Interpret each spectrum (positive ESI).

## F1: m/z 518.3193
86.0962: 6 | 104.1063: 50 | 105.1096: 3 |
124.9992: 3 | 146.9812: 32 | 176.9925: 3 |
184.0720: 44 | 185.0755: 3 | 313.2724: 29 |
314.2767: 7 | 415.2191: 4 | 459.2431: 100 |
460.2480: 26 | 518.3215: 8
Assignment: The precursor loses C3H9N (trimethylamine) to 459.2431. Marker ions: 104.1063 choline. C24H50NO7P, [M+Na]+: LPC 16:0 or an isomer (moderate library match). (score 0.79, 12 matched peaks). Observed at 6.7 min.

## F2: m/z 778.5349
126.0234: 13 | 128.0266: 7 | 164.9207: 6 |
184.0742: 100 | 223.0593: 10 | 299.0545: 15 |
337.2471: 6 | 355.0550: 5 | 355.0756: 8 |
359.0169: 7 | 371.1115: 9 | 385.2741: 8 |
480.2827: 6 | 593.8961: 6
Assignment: Main product ions: 385.2741 C25H37O3+, 223.0593 C11H11O5+, 184.0742 C12H10NO+. Fragments are those of a phosphatidylcholine. Mass fits PC 36:6, C44H76NO8P, as [M+H]+. Observed at 10.4 min.

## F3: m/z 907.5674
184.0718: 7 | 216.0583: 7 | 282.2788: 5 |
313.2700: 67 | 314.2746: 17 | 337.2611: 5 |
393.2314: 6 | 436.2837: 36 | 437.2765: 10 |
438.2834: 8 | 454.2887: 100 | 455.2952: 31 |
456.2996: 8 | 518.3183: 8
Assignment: Assigned ions: 438.2834 C24H40NO6+, 184.0718 C5H15NO4P+. Ion formula C42H89N2O14P2+; adduct and structure open. Likely class: Glycerophospholipids. Observed at 6.6 min.

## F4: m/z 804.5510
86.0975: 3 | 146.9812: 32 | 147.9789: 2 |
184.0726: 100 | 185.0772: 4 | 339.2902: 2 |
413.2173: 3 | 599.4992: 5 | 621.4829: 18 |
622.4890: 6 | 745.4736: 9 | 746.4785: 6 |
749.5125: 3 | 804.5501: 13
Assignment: Fragments: 745.4736 C43H70O8P+, 184.0726 C5H15NO4P+. Lipid PC 38:7 (C46H78NO8P, [M+H]+); chains and positions are not fixed. Observed at 8.3 min.

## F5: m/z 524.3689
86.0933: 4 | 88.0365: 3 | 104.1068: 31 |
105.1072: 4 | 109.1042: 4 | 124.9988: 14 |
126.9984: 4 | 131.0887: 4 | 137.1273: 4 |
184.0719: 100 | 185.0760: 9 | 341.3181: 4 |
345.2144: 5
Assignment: Main product ions: 184.0719 C5H15NO4P+, 124.9988 C2H6O4P+, 104.1068 C5H14NO+. Lipid: LPC 18:0 (C26H54NO7P, [M+H]+). Observed at 8.0 min.

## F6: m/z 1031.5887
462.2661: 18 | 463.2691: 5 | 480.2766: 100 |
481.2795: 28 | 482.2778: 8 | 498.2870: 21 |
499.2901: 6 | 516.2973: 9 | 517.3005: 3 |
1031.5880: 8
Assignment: Ion formula C52H91N2O14S2+; adduct and structure open. Likely class: Steroids and steroid derivatives. Observed at 4.0 min.
Structure candidates for C26H45NO7S [2M+H]+, most likely first: taurohyocholic acid, CC(CCC(=O)NCCS(=O)(=O)O)C1CCC2C3C(O)C(O)C4CC(O)CCC4(C)C3CCC12C (0.30) | other (0.70)

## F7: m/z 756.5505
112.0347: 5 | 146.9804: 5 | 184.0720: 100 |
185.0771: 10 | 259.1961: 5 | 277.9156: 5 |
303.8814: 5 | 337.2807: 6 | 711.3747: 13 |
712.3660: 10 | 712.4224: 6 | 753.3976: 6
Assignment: Lipid PC 34:3 (C42H78NO8P, [M+H]+); chains and positions are not fixed. Observed at 10.5 min.

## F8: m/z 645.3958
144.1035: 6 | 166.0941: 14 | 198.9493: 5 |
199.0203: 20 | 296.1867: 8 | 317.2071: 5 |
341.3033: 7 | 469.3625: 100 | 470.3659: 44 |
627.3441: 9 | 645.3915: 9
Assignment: Main product ions: 341.3033 C21H41O3+, 317.2071 C18H30NaO3+, 199.0203 C6H8NaO6+, 198.9493 C4NaO8+. C35H58NaO9+; most likely C35H58O9 as [M+Na]+. No structure assigned. Observed at 7.5 min.

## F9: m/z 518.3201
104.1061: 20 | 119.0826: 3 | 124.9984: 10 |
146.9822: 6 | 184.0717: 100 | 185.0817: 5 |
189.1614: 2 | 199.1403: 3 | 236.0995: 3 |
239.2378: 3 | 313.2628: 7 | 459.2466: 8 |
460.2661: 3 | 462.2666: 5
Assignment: Peaks explained: 459.2466 C21H41NaO7P+, 146.9822 C2H5NaO4P+, 104.1061 C5H14NO+. Ion formula C24H50NNaO7P+; adduct and structure open. Likely class: Glycerophospholipids. Observed at 6.9 min.

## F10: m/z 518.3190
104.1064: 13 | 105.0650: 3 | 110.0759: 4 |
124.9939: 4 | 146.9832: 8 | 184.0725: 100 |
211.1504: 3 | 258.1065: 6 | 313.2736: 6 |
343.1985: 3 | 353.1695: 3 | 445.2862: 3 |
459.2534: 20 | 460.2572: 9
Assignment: Fragment formulas: 146.9832 C4H4O4P+, 104.1064 C5H14NO+. Ion formula C24H50NNaO7P+; adduct and structure open. Likely class: Glycerophospholipids. Observed at 7.0 min.

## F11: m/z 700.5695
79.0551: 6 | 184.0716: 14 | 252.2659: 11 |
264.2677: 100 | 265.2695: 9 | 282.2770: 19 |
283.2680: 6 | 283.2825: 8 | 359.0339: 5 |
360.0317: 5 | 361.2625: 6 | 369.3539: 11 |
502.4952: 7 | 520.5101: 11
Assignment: Peaks explained: 282.2770 C18H36NO+, 264.2677 C18H34N+. Lipid: HexCer 18:1;O2/16:0 (C40H77NO8, [M+H]+). Observed at 10.6 min.

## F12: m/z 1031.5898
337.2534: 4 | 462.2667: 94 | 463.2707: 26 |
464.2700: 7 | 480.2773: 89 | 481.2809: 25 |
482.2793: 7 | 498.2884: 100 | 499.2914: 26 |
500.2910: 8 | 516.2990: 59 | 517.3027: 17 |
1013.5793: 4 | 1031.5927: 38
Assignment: Ion formula C52H91N2O14S2+; adduct and structure open. Observed at 4.6 min.

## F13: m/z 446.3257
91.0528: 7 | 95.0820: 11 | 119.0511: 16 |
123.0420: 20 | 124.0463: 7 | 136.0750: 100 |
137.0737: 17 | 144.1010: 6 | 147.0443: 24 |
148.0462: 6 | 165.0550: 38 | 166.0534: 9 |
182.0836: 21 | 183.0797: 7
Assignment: Ion formula C27H44NO4+; adduct and structure open. Likely class: Carboxylic acids and derivatives. Observed at 7.9 min.

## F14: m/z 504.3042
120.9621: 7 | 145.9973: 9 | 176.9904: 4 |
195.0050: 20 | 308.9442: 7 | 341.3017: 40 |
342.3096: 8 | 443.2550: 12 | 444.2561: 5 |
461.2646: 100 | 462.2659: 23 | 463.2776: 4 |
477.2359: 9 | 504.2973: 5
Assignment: Fragments: 461.2646 C21H43NaO7P+, 443.2550 C21H41NaO6P+, 341.3017 C21H41O3+, 145.9973 C2H6NNaO3P+. C23H48NO7P, [M+Na]+: LPE 18:0 or an isomer (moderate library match). Class: lysophosphatidylethanolamine. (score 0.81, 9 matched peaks). Observed at 7.2 min.

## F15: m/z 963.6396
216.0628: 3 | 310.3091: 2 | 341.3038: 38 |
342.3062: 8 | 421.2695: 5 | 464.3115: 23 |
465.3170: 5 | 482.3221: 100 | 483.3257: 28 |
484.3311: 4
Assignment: Ion formula C46H97N2O14P2+; adduct and structure open. Likely class: Glycerophospholipids. Observed at 7.2 min.

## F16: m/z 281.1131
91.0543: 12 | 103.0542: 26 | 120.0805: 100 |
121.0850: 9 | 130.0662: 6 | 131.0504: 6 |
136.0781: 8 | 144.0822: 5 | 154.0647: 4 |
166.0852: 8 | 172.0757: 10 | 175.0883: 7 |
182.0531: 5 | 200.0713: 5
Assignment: Fragment formulas: 172.0757 C11H10NO+, 120.0805 C8H10N+, 103.0542 C8H7+, 91.0543 C7H7+. [M+H]+ of C13H16N2O5: Asp-Phe, NC(CC(=O)O)C(=O)NC(Cc1ccccc1)C(=O)O, or an isomer much like it. Likely class: Carboxylic acids and derivatives. Observed at 2.2 min.
Structure candidates for C13H16N2O5 [M+H]+, most likely first: Asp-Phe, NC(CC(=O)O)C(=O)NC(Cc1ccccc1)C(=O)O (0.95) | other (0.05)

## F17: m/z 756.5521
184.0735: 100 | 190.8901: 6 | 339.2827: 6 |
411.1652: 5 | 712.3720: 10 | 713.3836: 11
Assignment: Lipid: PC 34:3 (C42H78NO8P, [M+H]+). Observed at 10.5 min.

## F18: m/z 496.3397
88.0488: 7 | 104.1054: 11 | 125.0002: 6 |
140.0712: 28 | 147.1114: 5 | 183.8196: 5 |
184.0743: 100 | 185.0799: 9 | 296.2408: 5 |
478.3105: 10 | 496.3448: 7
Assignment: Peaks explained: 184.0743 C12H10NO+, 140.0712 C7H10NO2+. [M+H]+ of LPC 16:0, C24H50NO7P (rule-based lipid annotation). Observed at 7.9 min.

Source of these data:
Sample origin: Mus musculus
MS platform: maXis
Treatment: gavage of Tyrosocholic acid
Background: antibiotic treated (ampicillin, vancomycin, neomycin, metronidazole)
Extract: methanol-water (7:3)
Method: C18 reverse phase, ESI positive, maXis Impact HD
Health: healthy
Material: duodenum
Project: Antibiotic Mice All Tissue
MassIVE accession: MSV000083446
